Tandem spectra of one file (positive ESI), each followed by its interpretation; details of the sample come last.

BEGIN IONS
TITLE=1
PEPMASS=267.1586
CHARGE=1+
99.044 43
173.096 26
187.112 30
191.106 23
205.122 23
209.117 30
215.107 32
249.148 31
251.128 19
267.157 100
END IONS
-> Not annotated. It comes off at 236 s.

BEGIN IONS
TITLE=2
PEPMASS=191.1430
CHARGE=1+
107.085 9 C8H11+ (C5H8O lost)
121.101 7 C9H13+ (C4H6O lost)
131.085 5 C10H11+ (C3H8O lost)
133.101 100 C10H13+ (C3H6O lost)
134.104 6
137.096 18 C9H13O+ (C4H6 lost)
149.132 14 C11H17+ (C2H2O lost)
167.977 6
173.132 11 C13H17+ (H2O lost)
191.143 18 precursor
END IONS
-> The ion is C13H19O+. It comes off at 238 s.

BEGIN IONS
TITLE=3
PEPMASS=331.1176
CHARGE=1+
137.060 14 C8H9O2+ (C10H10O4 lost)
149.060 13 C9H9O2+ (C9H10O4 lost)
151.039 7 C8H7O3+ (C10H12O3 lost)
151.075 10 C9H11O2+ (C9H8O4 lost)
183.080 7 C13H11O+ (C5H8O5 lost)
211.075 9 C14H11O2+ (C4H8O4 lost)
225.091 5 C15H13O2+ (C3H6O4 lost)
253.085 6 C16H13O3+ (C2H6O3 lost)
271.096 7 C16H15O4+ (C2H4O2 lost)
331.117 100 precursor
END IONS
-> Best ion formula, uncertain: C18H19O6+. It comes off at 239 s.

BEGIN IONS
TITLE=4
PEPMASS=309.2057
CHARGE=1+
99.044 98 C5H7O2+
101.060 83 C5H9O2+
107.085 54 C8H11+
135.080 66 C9H11O+ (C9H18O3 lost)
147.117 56 C11H15+ (C7H14O4 lost)
267.101 56
273.185 65 C18H25O2+ (2 H2O lost)
291.159 62
291.195 87 C18H27O3+ (H2O lost)
309.204 100 precursor
END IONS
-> The ion is C18H29O4+. It comes off at 239 s.

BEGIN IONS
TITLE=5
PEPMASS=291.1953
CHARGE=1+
99.044 66 C5H7O2+ (C13H20O lost)
109.101 22 C8H13+ (C10H14O3 lost)
133.101 30 C10H13+ (C8H14O3 lost)
135.080 49 C9H11O+ (C9H16O2 lost)
137.096 44 C9H13O+ (C9H14O2 lost)
145.101 29 C11H13+ (C7H14O3 lost)
147.117 100 C11H15+ (C7H12O3 lost)
215.143 32 C15H19O+ (C3H8O2 lost)
273.185 49 C18H25O2+ (H2O lost)
291.195 36 precursor
END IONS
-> The ion is C18H27O3+. It comes off at 240 s.

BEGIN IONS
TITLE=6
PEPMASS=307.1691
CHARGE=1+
107.049 100 C7H7O+
131.049 81 C9H7O+ (C12H16O lost)
133.065 28 C9H9O+ (C12H14O lost)
147.080 17 C10H11O+ (C11H12O lost)
159.080 23 C11H11O+ (C10H12O lost)
173.096 41 C12H13O+ (C9H10O lost)
187.112 35 C13H15O+ (C8H8O lost)
189.127 7 C13H17O+ (C8H6O lost)
213.127 19 C15H17O+ (C6H6O lost)
307.169 40 precursor
END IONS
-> The ion is C21H23O2+. It comes off at 242 s.

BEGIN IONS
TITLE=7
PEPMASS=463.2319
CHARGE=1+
107.049 100 C7H7O+
131.049 33 C9H7O+
133.065 16 C9H9O+
147.080 16 C10H11O+
173.060 30 C11H9O2+
173.096 13 C12H13O+
187.112 29 C13H15O+
307.169 32
349.179 26 C23H25O3+ (C2H10O5 lost)
463.229 27 precursor
END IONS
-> C25H34O8, [M+H]+: 2-[1,7-bis(4-hydroxyphenyl)heptan-3-yloxy]-6-(hydroxymethyl)oxane-3,4,5-triol or an isomer (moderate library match). c1(CCC(CCCCc2ccc(O)cc2)OC2OC(CO)C(O)C(O)C2O)ccc(O)cc1. Belongs to Phenylpropanoids and polyketides / Diarylheptanoids. It comes off at 242 s.

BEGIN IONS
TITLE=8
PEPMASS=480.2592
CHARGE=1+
85.028 11 C4H5O2+
107.049 100 C7H7O+
108.052 4
133.065 7 C9H9O+
137.060 4
145.049 4 C6H9O4+
147.080 7 C10H11O+
189.127 26 C13H17O+
283.169 63 C19H23O2+ (C6H15NO6 lost)
284.172 7
END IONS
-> 2-[1,7-bis(4-hydroxyphenyl)heptan-3-yloxy]-6-(hydroxymethyl)oxane-3,4,5-triol, C25H34O8, [M+NH4]+, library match (level 2). SMILES OCC1OC(OC(CCCCc2ccc(O)cc2)CCc2ccc(O)cc2)C(O)C(O)C1O No standard was run, so an isomer is possible. Class: Phenylpropanoids and polyketides / Diarylheptanoids. It comes off at 243 s.

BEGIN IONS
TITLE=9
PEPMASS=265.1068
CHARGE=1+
99.044 11 C5H7O2+ (C9H10O3 lost)
117.070 8 C9H9+ (C5H8O5 lost)
145.065 34 C10H9O+ (C4H8O4 lost)
173.060 100 C11H9O2+ (C3H8O3 lost)
190.062 23 C11H10O3+•
203.070 17 C12H11O3+ (C2H6O2 lost)
205.086 98 C12H13O3+ (C2H4O2 lost)
217.086 53 C13H13O3+ (CH4O2 lost)
235.096 11 C13H15O4+ (CH2O lost)
247.132 12
END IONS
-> The ion is C14H17O5+. It comes off at 244 s.

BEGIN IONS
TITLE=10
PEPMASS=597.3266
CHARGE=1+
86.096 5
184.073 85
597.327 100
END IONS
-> Not annotated. It comes off at 245 s.

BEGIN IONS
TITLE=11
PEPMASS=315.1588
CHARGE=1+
105.033 7
107.049 100 C7H7O+
108.052 4
121.065 3 C8H9O+ (C11H14O3 lost)
133.065 64 C9H9O+ (C10H14O3 lost)
149.060 53
177.091 4
191.107 6
269.081 3
273.109 4
END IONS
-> C19H22O4, [M+H]+: Platyphyllonol or an isomer (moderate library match). O=C(CCc1ccc(O)cc1)CC(O)CCc1ccc(O)cc1 Alternative with the same formula: 1-(3,4-dihydroxyphenyl)-7-(4-hydroxyphenyl)heptan-3-one (O=C(CCCCc1ccc(O)cc1)CCc1ccc(O)c(O)c1). (Diarylheptanoids). It comes off at 246 s.

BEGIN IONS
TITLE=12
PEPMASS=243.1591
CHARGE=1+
71.049 25 C4H7O+ (C9H16O3 lost)
97.101 20 C7H13+ (C6H10O4 lost)
99.044 49 C5H7O2+ (C8H16O2 lost)
107.086 21 C8H11+ (C5H12O4 lost)
133.101 32 C10H13+ (C3H10O4 lost)
139.112 19 C9H15O+ (C4H8O3 lost)
163.112 28 C11H15O+ (C2H8O3 lost)
173.132 21
209.154 19
227.128 100 C12H19O4+ (CH4 lost)
END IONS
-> Likely formula C13H22O4 ([M+H]+, ion C13H23O4+). It comes off at 246 s.

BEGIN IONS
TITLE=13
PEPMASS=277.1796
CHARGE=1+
93.070 82 C7H9+ (C10H16O3 lost)
95.085 48 C7H11+ (C10H14O3 lost)
107.085 49 C8H11+ (C9H14O3 lost)
109.101 79 C8H13+ (C9H12O3 lost)
121.065 52 C8H9O+ (C9H16O2 lost)
139.075 69 C8H11O2+ (C9H14O lost)
157.101 45 C12H13+ (C5H12O3 lost)
167.070 70 C9H11O3+ (C8H14 lost)
259.169 64 C17H23O2+ (H2O lost)
277.180 100 precursor
END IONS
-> The ion is C17H25O3+. It comes off at 248 s.

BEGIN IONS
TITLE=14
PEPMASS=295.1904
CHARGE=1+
71.049 17 C4H7O+
95.085 18 C7H11+
121.101 16 C9H13+ (C8H14O4 lost)
125.060 29 C7H9O2+ (C10H18O2 lost)
127.112 26 C8H15O+ (C9H12O3 lost)
191.106 19 C12H15O2+ (C5H12O2 lost)
209.117 100 C12H17O3+ (C5H10O lost)
211.075 16
277.180 21 C17H25O3+ (H2O lost)
295.189 27 precursor
END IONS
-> The ion is C17H27O4+. It comes off at 249 s.

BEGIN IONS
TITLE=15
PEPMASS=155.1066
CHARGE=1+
55.055 21 C4H7+ (C5H8O2 lost)
67.054 37 C5H7+ (C4H8O2 lost)
71.049 26 C4H7O+ (C5H8O lost)
71.086 33 C5H11+ (C4H4O2 lost)
85.028 32 C4H5O2+ (C5H10 lost)
95.049 27 C6H7O+ (C3H8O lost)
95.085 100 C7H11+ (C2H4O2 lost)
109.101 51 C8H13+ (CH2O2 lost)
113.964 26
155.106 28 precursor
END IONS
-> The ion is C9H15O2+. It comes off at 249 s.
Possible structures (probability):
5-pentyl-3H-furan-2-one, CCCCCC1=CCC(=O)O1 as [M+H]+ (10%)
4-oxononanoic acid, CCCCCC(=O)CCC(=O)O as [M+H-H2O]+ (6%)
something else (84%)

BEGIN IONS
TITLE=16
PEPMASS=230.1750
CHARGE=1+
69.070 4 C5H9+ (C7H15NO3 lost)
81.070 5 C6H9+ (C6H15NO3 lost)
83.085 7 C6H11+ (C6H13NO3 lost)
93.070 4
149.132 17 C11H17+ (CH7NO3 lost)
166.159 19 C11H20N+ (CH2O2 + H2O lost)
167.143 9 C11H19O+ (CH5NO2 lost)
184.169 10 C11H22NO+ (CH2O2 lost)
212.164 100 C12H22NO2+ (H2O lost)
213.168 8
END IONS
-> Likely formula C12H23NO3 ([M+H]+, ion C12H24NO3+). Class: Fatty Acyls. It comes off at 249 s.
Possible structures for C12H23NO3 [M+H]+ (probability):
12-amino-12-oxododecanoic acid, NC(=O)CCCCCCCCCCC(=O)O (in silico) (21%)
something else (79%)

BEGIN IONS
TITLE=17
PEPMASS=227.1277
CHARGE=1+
95.085 17 C7H11+ (C5H8O4 lost)
107.085 17 C8H11+ (C4H8O4 lost)
109.101 27 C8H13+ (C4H6O4 lost)
125.096 19 C8H13O+ (C4H6O3 lost)
135.117 28 C10H15+ (C2H4O4 lost)
151.112 17 C10H15O+ (C2H4O3 lost)
163.112 50 C11H15O+ (CH2O2 + H2O lost)
167.070 35 C9H11O3+ (C3H8O lost)
209.152 20
227.127 100 precursor
END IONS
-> The ion is C12H19O4+. It comes off at 250 s.

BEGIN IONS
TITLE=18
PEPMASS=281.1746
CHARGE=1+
71.049 47 C4H7O+
109.065 34 C7H9O+ (C9H16O3 lost)
127.112 98 C8H15O+ (C8H10O3 lost)
155.107 74 C9H15O2+ (C7H10O2 lost)
177.091 50 C11H13O2+ (C5H12O2 lost)
195.101 51 C11H15O3+ (C5H10O lost)
235.094 34
245.153 65 C16H21O2+ (2 H2O lost)
263.164 68 C16H23O3+ (H2O lost)
281.174 100 precursor
END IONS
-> The ion is C16H25O4+. It comes off at 250 s.

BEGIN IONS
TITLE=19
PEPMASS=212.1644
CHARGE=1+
69.070 21 C5H9+ (C7H13NO2 lost)
81.070 23 C6H9+ (C6H13NO2 lost)
83.085 27 C6H11+ (C6H11NO2 lost)
93.070 24 C7H9+ (C5H13NO2 lost)
107.085 41 C8H11+ (C4H11NO2 lost)
149.060 29
149.132 41 C11H17+ (CH5NO2 lost)
153.091 21 C9H13O2+ (C3H9N lost)
166.159 61 C11H20N+ (CH2O2 lost)
212.164 100 precursor
END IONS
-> The ion is C12H22NO2+. It comes off at 250 s.

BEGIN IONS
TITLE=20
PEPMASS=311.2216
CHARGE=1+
71.049 45 C4H7O+
107.085 64 C8H11+
125.096 66 C8H13O+ (C10H18O3 lost)
127.112 67 C8H15O+ (C10H16O3 lost)
155.106 55 C9H15O2+ (C9H16O2 lost)
175.148 49 C13H19+ (C5H12O4 lost)
193.159 92 C13H21O+ (C5H10O3 lost)
211.169 100 C13H23O2+ (C5H8O2 lost)
275.200 41 C18H27O2+ (2 H2O lost)
293.210 49 C18H29O3+ (H2O lost)
END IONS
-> The ion is C18H31O4+. It comes off at 251 s.

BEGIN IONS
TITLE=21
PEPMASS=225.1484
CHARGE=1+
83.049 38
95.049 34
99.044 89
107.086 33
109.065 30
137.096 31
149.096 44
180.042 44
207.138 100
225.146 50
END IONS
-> Unassigned. It comes off at 251 s.

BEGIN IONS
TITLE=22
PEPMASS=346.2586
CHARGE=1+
107.085 20 C8H11+
123.080 18 C8H11O+
127.112 34 C8H15O+
155.106 28 C9H15O2+ (C9H21NO3 lost)
175.148 19 C13H19+ (C5H17NO5 lost)
193.159 49
211.169 81 C13H23O2+ (C5H13NO3 lost)
275.200 31 C18H27O2+ (H9NO3 lost)
293.211 48 C18H29O3+ (2 H2O + NH3 lost)
311.221 100 C18H31O4+ (H2O + NH3 lost)
END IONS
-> Likely formula C18H32O5 ([M+NH4]+, ion C18H36NO5+). It comes off at 253 s.

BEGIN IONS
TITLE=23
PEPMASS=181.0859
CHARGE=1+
93.070 19 C7H9+ (C3H4O3 lost)
95.049 15 C6H7O+ (C4H6O2 lost)
99.044 48 C5H7O2+ (C5H6O lost)
107.085 18 C8H11+ (C2H2O3 lost)
121.065 33 C8H9O+ (C2H4O2 lost)
121.101 19
135.080 100 C9H11O+ (CH2O2 lost)
149.060 13 C9H9O2+ (CH4O lost)
163.075 58 C10H11O2+ (H2O lost)
181.086 71 precursor
END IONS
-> The ion is C10H13O3+. It comes off at 253 s.

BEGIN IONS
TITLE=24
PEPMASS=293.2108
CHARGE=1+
71.049 65 C4H7O+
107.085 97 C8H11+ (C10H18O3 lost)
123.080 75 C8H11O+ (C10H18O2 lost)
125.096 68 C8H13O+ (C10H16O2 lost)
127.112 87 C8H15O+ (C10H14O2 lost)
157.049 77
175.148 65 C13H19+ (C5H10O3 lost)
193.159 100 C13H21O+ (C5H8O2 lost)
211.169 61 C13H23O2+ (C5H6O lost)
293.210 62 precursor
END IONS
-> The ion is C18H29O3+. It comes off at 254 s.

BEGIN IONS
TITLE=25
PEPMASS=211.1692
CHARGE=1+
71.049 24 C4H7O+ (C9H16O lost)
95.085 22 C7H11+ (C6H12O2 lost)
99.044 93 C5H7O2+ (C8H16 lost)
105.033 33
107.085 23 C8H11+ (C5H12O2 lost)
119.085 23
133.101 46 C10H13+ (C3H10O2 lost)
135.117 100 C10H15+ (C3H8O2 lost)
149.060 60
175.148 62 C13H19+ (2 H2O lost)
END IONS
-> The ion is C13H23O2+. It comes off at 258 s.

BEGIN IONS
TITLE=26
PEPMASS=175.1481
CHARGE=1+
69.070 5 C5H9+ (C8H10 lost)
81.070 10 C6H9+ (C7H10 lost)
83.085 4 C6H11+ (C7H8 lost)
95.085 9 C7H11+ (C6H8 lost)
105.070 12 C8H9+ (C5H10 lost)
107.085 5 C8H11+ (C5H8 lost)
119.085 37 C9H11+ (C4H8 lost)
133.101 43 C10H13+ (C3H6 lost)
147.117 9 C11H15+ (C2H4 lost)
175.148 100 precursor
END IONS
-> The ion is C13H19+. It comes off at 259 s.
Possible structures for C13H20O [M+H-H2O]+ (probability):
2,5,5-trimethyl-1,3,6,7-tetrahydronaphthalen-2-ol, CC1(O)CC=C2C(=CCCC2(C)C)C1 (12%)
CC1=CC2=CC(O)CC(C)(C)C2CC1 (in silico) (3%)
something else (85%)

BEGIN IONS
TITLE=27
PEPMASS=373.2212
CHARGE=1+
55.055 36 C4H7+
83.085 100 C6H11+
97.101 49 C7H13+
111.080 45 C7H11O+
125.096 58 C8H13O+
129.091 21 C7H13O2+
175.096 53 C8H15O4+ (C11H18O3 lost)
189.112 29 C9H17O4+ (C10H16O3 lost)
245.138 24 C12H21O5+ (C7H12O2 lost)
373.222 62 precursor
END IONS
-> Best ion formula, uncertain: C19H33O7+. It comes off at 261 s.

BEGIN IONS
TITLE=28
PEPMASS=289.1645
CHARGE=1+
55.054 21 C4H7+
83.085 16 C6H11+
97.101 57 C7H13+ (C7H12O6 lost)
101.060 63 C5H9O2+ (C9H16O4 lost)
111.044 75 C6H7O2+ (C8H18O4 lost)
125.096 100 C8H13O+ (C6H12O5 lost)
129.054 63 C6H9O3+ (C8H16O3 lost)
143.107 78 C8H15O2+ (C6H10O4 lost)
147.065 57 C6H11O4+ (C8H14O2 lost)
253.143 19 C14H21O4+ (2 H2O lost)
END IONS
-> The ion is C14H25O6+. It comes off at 263 s.

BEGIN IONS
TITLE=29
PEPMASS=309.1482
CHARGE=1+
107.049 47 C7H7O+
133.065 51 C9H9O+ (C11H12O2 lost)
137.060 62 C8H9O2+ (C12H12O lost)
161.060 40 C10H9O2+ (C10H12O lost)
162.067 63 C10H10O2+•
185.096 24 C13H13O+ (C7H8O2 lost)
235.075 43 C16H11O2+ (C4H10O lost)
267.101 23 C17H15O3+ (C3H6 lost)
277.122 24 C19H17O2+ (CH4O lost)
309.147 100 precursor
END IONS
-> The ion is C20H21O3+. It comes off at 263 s.

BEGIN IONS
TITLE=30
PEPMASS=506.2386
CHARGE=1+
107.049 4 C7H7O+
133.065 5 C9H9O+
137.060 9 C8H9O2+
161.060 6 C10H9O2+
162.067 5
185.096 4 C13H13O+
235.075 4
277.122 4 C19H17O2+
309.148 100 C20H21O3+ (C6H15NO6 lost)
310.152 13
END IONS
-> Likely formula C26H32O9 ([M+NH4]+, ion C26H36NO9+). It comes off at 264 s.

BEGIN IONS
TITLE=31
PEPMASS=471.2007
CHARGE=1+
107.049 9 C7H7O+
133.065 10 C9H9O+
137.060 14 C8H9O2+
161.060 10 C10H9O2+
162.067 11 C10H10O2+•
185.096 6 C13H13O+
235.075 8 C16H11O2+
277.122 7 C19H17O2+ (C7H14O6 lost)
309.148 100 C20H21O3+ (C6H10O5 lost)
310.152 12
END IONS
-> Best ion formula, uncertain: C26H31O8+. It comes off at 265 s.

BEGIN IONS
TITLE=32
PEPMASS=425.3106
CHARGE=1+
57.034 7 C3H5O+
59.049 100 C3H7O+
117.091 36 C6H13O2+
151.075 3
175.133 11 C9H19O3+
324.135 4
END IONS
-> Putatively PPG (7) (C21H44O8, [M+H]+): CC(O)COC(C)COC(C)COC(C)COC(C)COC(C)COC(C)CO. Class: Organic oxygen compounds > Organooxygen compounds. It comes off at 269 s.

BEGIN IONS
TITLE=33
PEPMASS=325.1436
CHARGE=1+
107.049 61 C7H7O+
133.065 50 C9H9O+ (C11H12O3 lost)
147.080 17 C10H11O+ (C10H10O3 lost)
153.054 31 C8H9O3+ (C12H12O lost)
177.054 45 C10H9O3+ (C10H12O lost)
178.062 42 C10H10O3+•
179.070 14 C10H11O3+ (C10H10O lost)
185.096 14 C13H13O+ (C7H8O3 lost)
191.070 23 C11H11O3+ (C9H10O lost)
325.143 100 precursor
END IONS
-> The ion is C20H21O4+. It comes off at 269 s.

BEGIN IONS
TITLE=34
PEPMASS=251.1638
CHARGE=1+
85.065 31 C5H9O+ (C10H14O2 lost)
93.070 50 C7H9+ (C8H14O3 lost)
95.085 33 C7H11+ (C8H12O3 lost)
107.085 33 C8H11+ (C7H12O3 lost)
123.080 37 C8H11O+ (C7H12O2 lost)
133.101 53 C10H13+ (C5H10O3 lost)
151.112 40 C10H15O+ (C5H8O2 lost)
169.122 83 C10H17O2+ (C5H6O lost)
233.153 45 C15H21O2+ (H2O lost)
251.163 100 precursor
END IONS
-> The ion is C15H23O3+. It comes off at 270 s.

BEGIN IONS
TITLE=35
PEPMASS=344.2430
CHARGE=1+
99.044 31 C5H7O2+
111.044 21 C6H7O2+
155.070 100 C8H11O3+ (C10H23NO2 lost)
173.081 77 C8H13O4+ (C10H21NO lost)
205.122 48
217.107 38 C10H17O5+ (C8H17N lost)
223.133 78
291.195 46 C18H27O3+ (2 H2O + NH3 lost)
309.206 70 C18H29O4+ (H2O + NH3 lost)
313.107 27
END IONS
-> Likely formula C18H30O5 ([M+NH4]+, ion C18H34NO5+). It comes off at 270 s.

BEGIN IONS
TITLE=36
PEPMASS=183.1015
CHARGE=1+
95.049 55 C6H7O+ (C4H8O2 lost)
95.085 21 C7H11+ (C3H4O3 lost)
113.964 25
123.044 100 C7H7O2+ (C3H8O lost)
123.080 35 C8H11O+ (C2H4O2 lost)
125.060 36 C7H9O2+ (C3H6O lost)
137.096 29 C9H13O+ (CH2O2 lost)
155.070 40 C8H11O3+ (C2H4 lost)
165.091 43 C10H13O2+ (H2O lost)
183.102 24 precursor
END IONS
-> The ion is C10H15O3+. It comes off at 270 s.

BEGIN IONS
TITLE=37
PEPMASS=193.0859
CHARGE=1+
105.070 35 C8H9+ (C3H4O3 lost)
107.085 12 C8H11+ (C3H2O3 lost)
119.085 13 C9H11+ (C2H2O3 lost)
133.065 49 C9H9O+ (C2H4O2 lost)
133.101 27
135.117 44
147.117 10
161.060 100 C10H9O2+ (CH4O lost)
175.148 26
193.086 30 precursor
END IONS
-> The ion is C11H13O3+. It comes off at 271 s.

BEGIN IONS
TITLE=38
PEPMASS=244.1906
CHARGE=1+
81.070 7 C6H9+ (C7H17NO3 lost)
83.085 7 C6H11+ (C7H15NO3 lost)
95.085 6 C7H11+ (C6H15NO3 lost)
97.101 6 C7H13+ (C6H13NO3 lost)
163.148 13 C12H19+ (CH7NO3 lost)
180.174 23 C12H22N+ (CH2O2 + H2O lost)
181.158 6 C12H21O+ (CH5NO2 lost)
198.185 6 C12H24NO+ (CH2O2 lost)
226.180 100 C13H24NO2+ (H2O lost)
227.183 6
END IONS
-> Likely formula C13H25NO3 ([M+H]+, ion C13H26NO3+). Class: Fatty Acyls. It comes off at 271 s.
Possible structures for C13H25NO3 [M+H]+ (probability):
13-amino-13-oxotridecanoic acid, NC(=O)CCCCCCCCCCCC(=O)O (in silico) (21%)
something else (79%)

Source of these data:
Source given for the study: built environment
MS platform: Q Exactive
Material: wood surface swab
Method: C18 positive ESI Q Exactive Plus
Extract: 50% ethanol
Surface location: Table
Setting: teaching building
Data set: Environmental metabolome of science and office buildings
